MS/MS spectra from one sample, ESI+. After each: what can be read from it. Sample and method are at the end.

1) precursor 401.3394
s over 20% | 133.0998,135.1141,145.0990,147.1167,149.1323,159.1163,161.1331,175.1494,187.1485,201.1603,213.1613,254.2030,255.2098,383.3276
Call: The ion is C27H45O2+. Class: Steroids and steroid derivatives. Estimated probability 1.00. RT 415 s.
Annotated peaks: 133.0998 = C10H13+; 147.1167 = C11H15+; 149.1323 = C11H17+; 159.1163 = C12H15+; 161.1331 = C12H17+; 187.1485 = C14H19+; 255.2098 = C19H27+; 383.3276 = C27H43O+ (loss of H2O)

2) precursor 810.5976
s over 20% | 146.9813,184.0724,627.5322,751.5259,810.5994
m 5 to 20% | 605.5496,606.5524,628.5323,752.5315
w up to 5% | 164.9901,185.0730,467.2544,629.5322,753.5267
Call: The ion is C44H86NNaO8P+. Class: Glycerophospholipids. Estimated probability 0.95. RT 480 s.
Annotated peaks: 146.9813 = C2H5NaO4P+; 467.2544 = C23H41NaO6P+; 751.5259 = C41H77NaO8P+ (loss of C3H9N); 810.5994 = C44H86NNaO8P+ (precursor)

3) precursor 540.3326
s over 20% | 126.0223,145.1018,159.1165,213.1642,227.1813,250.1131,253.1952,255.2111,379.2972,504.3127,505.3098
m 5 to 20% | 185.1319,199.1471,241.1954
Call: The ion is C29H50NO6S+. Class: Steroids and steroid derivatives. Estimated probability 0.99. RT 295 s.
Chance of each structure for C29H51NO7S [M+H-H2O]+: CC(CCCC(C)C1CCC2C3C(O)CC4CC(O)CCC4(C)C3CC(O)C12C)C(=O)NCCS(=O)(=O)O 26%; other 74%
Annotated peaks: 126.0223 = C2H8NO3S+; 145.1018 = C11H13+; 159.1165 = C12H15+; 185.1319 = C14H17+; 199.1471 = C15H19+; 213.1642 = C16H21+; 227.1813 = C14H27S+; 241.1954 = C18H25+; 253.1952 = C19H25+; 255.2111 = C19H27+; 379.2972 = C27H39O+; 504.3127 = C29H46NO4S+ (loss of 2 H2O)

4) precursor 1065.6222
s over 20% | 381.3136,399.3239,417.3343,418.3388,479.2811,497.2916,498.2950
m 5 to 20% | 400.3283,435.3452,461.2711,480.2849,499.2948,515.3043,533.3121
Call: The ion is C54H97O16S2+. Class: Steroids and steroid derivatives. Estimated probability 1.00. RT 259 s.
Chance of each structure for C27H48O8S [2M+H]+: 5b-Cyprinol sulfate, CC(CCCC(CO)COS(=O)(=O)O)C1CCC2C3C(O)CC4CC(O)CCC4(C)C3CC(O)C12C 24%; CC(CCCC(CO)COS(=O)(=O)O)C1CCC2C3C(O)CC4CC(O)CCC4(C)C3C(O)CC12C 7%; CC(CCCC(C)(O)COS(=O)(=O)O)C1CCC2C3C(O)CC4CC(O)CCC4(C)C3CC(O)C12C 3%; other 66%
Annotated peaks: 381.3136 = C27H41O+; 399.3239 = C27H43O2+; 417.3343 = C27H45O3+; 435.3452 = C27H47O4+

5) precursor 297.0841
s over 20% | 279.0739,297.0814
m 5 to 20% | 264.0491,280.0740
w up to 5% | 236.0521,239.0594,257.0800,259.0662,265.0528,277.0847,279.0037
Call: C14H11F3N2O2, [M+H]+: Flunixin or an isomer (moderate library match). Cc1c(Nc2ncccc2C(=O)O)cccc1C(F)(F)F. Belongs to Benzenoids / Benzene and substituted derivatives. RT 305 s.
Annotated peaks: 259.0662 = C14H9F2N2O+ (loss of H3FO); 279.0739 = C14H10F3N2O+ (loss of H2O); 297.0814 = C14H12F3N2O2+ (precursor)

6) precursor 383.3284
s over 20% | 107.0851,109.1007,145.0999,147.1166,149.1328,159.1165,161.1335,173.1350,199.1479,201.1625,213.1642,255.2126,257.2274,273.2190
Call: The ion is C27H43O+. Class: Steroids and steroid derivatives. Estimated probability 1.00. RT 397 s.
Annotated peaks: 107.0851 = C8H11+; 109.1007 = C8H13+; 145.0999 = C11H13+; 147.1166 = C11H15+; 149.1328 = C11H17+; 159.1165 = C12H15+; 161.1335 = C12H17+; 199.1479 = C15H19+; 201.1625 = C15H21+; 213.1642 = C16H21+; 257.2274 = C19H29+; 273.2190 = C19H29O+

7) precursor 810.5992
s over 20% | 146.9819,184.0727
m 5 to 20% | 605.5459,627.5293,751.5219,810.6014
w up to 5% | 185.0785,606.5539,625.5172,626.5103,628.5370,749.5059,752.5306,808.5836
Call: The ion is C44H86NNaO8P+. Class: Glycerophospholipids. Estimated probability 0.95. RT 450 s.
Annotated peaks: 146.9819 = C2H5NaO4P+; 751.5219 = C41H77NaO8P+ (loss of C3H9N); 810.6014 = C44H86NNaO8P+ (precursor)

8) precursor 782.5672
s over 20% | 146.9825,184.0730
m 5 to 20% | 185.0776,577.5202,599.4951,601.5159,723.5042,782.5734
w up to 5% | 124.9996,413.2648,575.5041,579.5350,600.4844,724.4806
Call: The ion is C42H82NNaO8P+. Class: Glycerophospholipids. Estimated probability 0.97. RT 504 s.
Annotated peaks: 146.9825 = C2H5NaO4P+; 782.5734 = C42H82NNaO8P+ (precursor)

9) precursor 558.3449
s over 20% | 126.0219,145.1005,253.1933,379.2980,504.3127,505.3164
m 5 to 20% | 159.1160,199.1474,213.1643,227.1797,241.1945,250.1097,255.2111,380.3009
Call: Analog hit: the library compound | CC(CCC(=O)NCCS(=O)(=O)O)C1C(O)CC2C3C(O)CC4CC(O)CCC4(C)C3CCC21C | [M+H]+ | delta +42.0470 | +C3H6. So [M+H]+ of C29H51NO7S. Treat the relationship as a lead only. RT 295 s.
Annotated peaks: 126.0219 = C2H8NO3S+; 145.1005 = C11H13+; 159.1160 = C12H15+; 199.1474 = C15H19+; 213.1643 = C16H21+; 227.1797 = C17H23+; 241.1945 = C18H25+; 250.1097 = C10H20NO4S+; 253.1933 = C19H25+; 255.2111 = C19H27+; 379.2980 = C27H39O+; 504.3127 = C29H46NO4S+ (loss of 3 H2O)

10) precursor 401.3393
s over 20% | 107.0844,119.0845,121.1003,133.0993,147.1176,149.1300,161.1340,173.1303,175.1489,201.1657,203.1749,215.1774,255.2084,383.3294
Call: The ion is C27H45O2+. Class: Steroids and steroid derivatives. Estimated probability 0.99. RT 338 s.
Annotated peaks: 107.0844 = C8H11+; 119.0845 = C9H11+; 121.1003 = C9H13+; 147.1176 = C11H15+; 175.1489 = C13H19+; 215.1774 = C16H23+; 255.2084 = C19H27+; 383.3294 = C27H43O+ (loss of H2O)

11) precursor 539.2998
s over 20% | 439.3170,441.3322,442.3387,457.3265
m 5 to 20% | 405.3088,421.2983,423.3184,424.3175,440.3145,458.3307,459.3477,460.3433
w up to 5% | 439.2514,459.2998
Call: Ion C27H48NaO7S+, likely [M+Na]+ of C27H48O7S; structure open. Class: Steroids and steroid derivatives. Estimated probability 0.92. RT 301 s.
Chance of each structure for C27H48O7S [M+Na]+: CC(CO)CCCC(C)C1CCC2C3C(O)CC4C(O)C(OS(=O)(=O)O)CCC4(C)C3CCC12C 7%; CC(C)C(CCC(C)C1CC(O)C2C3CC(O)C4CC(O)CCC4(C)C3CCC12C)OS(=O)(=O)O 7%; other 86%
Annotated peaks: 421.2983 = C22H45O5S+; 441.3322 = C27H46NaO3+ (loss of H2O4S); 457.3265 = C27H46NaO4+ (loss of H2O3S)

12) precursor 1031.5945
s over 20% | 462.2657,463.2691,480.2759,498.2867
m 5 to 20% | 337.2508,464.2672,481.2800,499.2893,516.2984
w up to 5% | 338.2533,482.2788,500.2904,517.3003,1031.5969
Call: The ion is C52H91N2O14S2+. Class: Steroids and steroid derivatives. Estimated probability 1.00. RT 257 s.
Chance of each structure for C26H45NO7S [2M+H]+: Taurocholic acid, CC(CCC(=O)NCCS(=O)(=O)O)C1CCC2C3C(O)CC4CC(O)CCC4(C)C3CC(O)C12C 30%; CC1CC(O)CC2CC(O)C3C(CC(O)C4(C)C(C(C)CCC(=O)NCCS(=O)(=O)O)CCC34)C12 3%; other 67%

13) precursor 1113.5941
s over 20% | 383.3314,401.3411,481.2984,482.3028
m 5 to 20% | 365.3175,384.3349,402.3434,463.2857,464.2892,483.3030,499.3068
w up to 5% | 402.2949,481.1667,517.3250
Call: Not annotated. RT 291 s.

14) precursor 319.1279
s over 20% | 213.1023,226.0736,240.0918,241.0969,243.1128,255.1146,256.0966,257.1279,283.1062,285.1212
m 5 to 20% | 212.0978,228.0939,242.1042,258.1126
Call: Ion C16H19N2O5+, likely [M+H]+ of C16H18N2O5; structure open. Estimated probability 0.92. RT 204 s.
Annotated peaks: 213.1023 = C13H13N2O+; 241.0969 = C14H13N2O2+ (loss of C2H6O3); 243.1128 = C14H15N2O2+ (loss of C2H4O3); 256.0966 = C15H14NO3+ (loss of CH5NO2); 257.1279 = C15H17N2O2+ (loss of CH2O3); 258.1126 = C15H16NO3+ (loss of CH3NO2); 283.1062 = C16H15N2O3+ (loss of 2 H2O)

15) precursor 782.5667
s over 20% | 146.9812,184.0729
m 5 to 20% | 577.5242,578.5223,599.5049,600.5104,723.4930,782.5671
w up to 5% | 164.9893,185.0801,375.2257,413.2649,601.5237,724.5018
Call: The ion is C42H82NNaO8P+. Class: Glycerophospholipids. Estimated probability 0.97. RT 438 s.
Annotated peaks: 146.9812 = C2H5NaO4P+; 185.0801 = C9H13O4+; 723.4930 = C39H73NaO8P+ (loss of C3H9N); 782.5671 = C42H82NNaO8P+ (precursor)

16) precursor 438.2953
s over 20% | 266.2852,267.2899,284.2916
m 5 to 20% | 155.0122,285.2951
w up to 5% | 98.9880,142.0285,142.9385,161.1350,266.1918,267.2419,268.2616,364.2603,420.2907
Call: Ion C21H45NO6P+, likely [M+H]+ of C21H44NO6P; structure open. Class: Glycerophospholipids. Estimated probability 0.96. RT 360 s.
Annotated peaks: 266.2852 = C18H36N+

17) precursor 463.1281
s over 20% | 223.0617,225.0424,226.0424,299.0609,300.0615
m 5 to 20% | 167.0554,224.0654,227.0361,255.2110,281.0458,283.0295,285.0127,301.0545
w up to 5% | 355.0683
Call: The ion is C23H22F3N2O3S+. Estimated probability 0.92. RT 427 s.

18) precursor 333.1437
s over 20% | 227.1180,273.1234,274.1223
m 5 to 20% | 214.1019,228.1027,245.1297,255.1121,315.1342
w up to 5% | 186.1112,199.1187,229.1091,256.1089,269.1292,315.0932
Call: The ion is C17H21N2O5+. This ion alone may not settle the call. Estimated probability 0.91. RT 152 s.
Annotated peaks: 186.1112 = C9H16NO3+; 227.1180 = C14H15N2O+; 228.1027 = C14H14NO2+; 245.1297 = C14H17N2O2+ (loss of C3H4O3); 255.1121 = C15H15N2O2+ (loss of C2H6O3); 269.1292 = C16H17N2O2+ (loss of CH2O2 + H2O); 273.1234 = C15H17N2O3+ (loss of C2H4O2); 315.1342 = C17H19N2O4+ (loss of H2O)

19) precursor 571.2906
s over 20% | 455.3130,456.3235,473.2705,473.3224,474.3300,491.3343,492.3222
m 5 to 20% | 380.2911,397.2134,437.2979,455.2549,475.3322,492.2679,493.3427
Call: Ion C27H48NaO9S+, likely [M+Na]+ of C27H48O9S; structure open. Class: Steroids and steroid derivatives. Estimated probability 0.92. RT 236 s.
Annotated peaks: 455.3130 = C24H48NaO4S+; 473.3224 = C27H46NaO5+ (loss of H2O4S); 491.3343 = C27H48NaO6+ (loss of SO3)

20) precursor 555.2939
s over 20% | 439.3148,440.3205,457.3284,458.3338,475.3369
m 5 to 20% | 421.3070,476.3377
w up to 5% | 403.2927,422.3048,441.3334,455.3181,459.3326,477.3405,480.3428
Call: Ion C27H48NaO8S+, likely [M+Na]+ of C27H48O8S; structure open. Class: Steroids and steroid derivatives. Estimated probability 0.95. RT 259 s.
Annotated peaks: 421.3070 = C24H46NaO2S+; 457.3284 = C27H46NaO4+ (loss of H2O4S); 475.3369 = C27H48NaO5+ (loss of SO3)

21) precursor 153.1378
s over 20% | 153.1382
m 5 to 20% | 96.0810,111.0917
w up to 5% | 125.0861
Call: The ion is C9H17N2+. Estimated probability 1.00. RT 687 s.
Annotated peaks: 96.0810 = C6H10N+ (loss of C3H7N); 111.0917 = C6H11N2+ (loss of C3H6); 153.1382 = C9H17N2+ (precursor)

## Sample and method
Source given for the study: animalia
Instrument: maXis
Preparation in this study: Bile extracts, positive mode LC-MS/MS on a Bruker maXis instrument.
Method: positive mode LC-MS/MS, maXis
Material: bile
Data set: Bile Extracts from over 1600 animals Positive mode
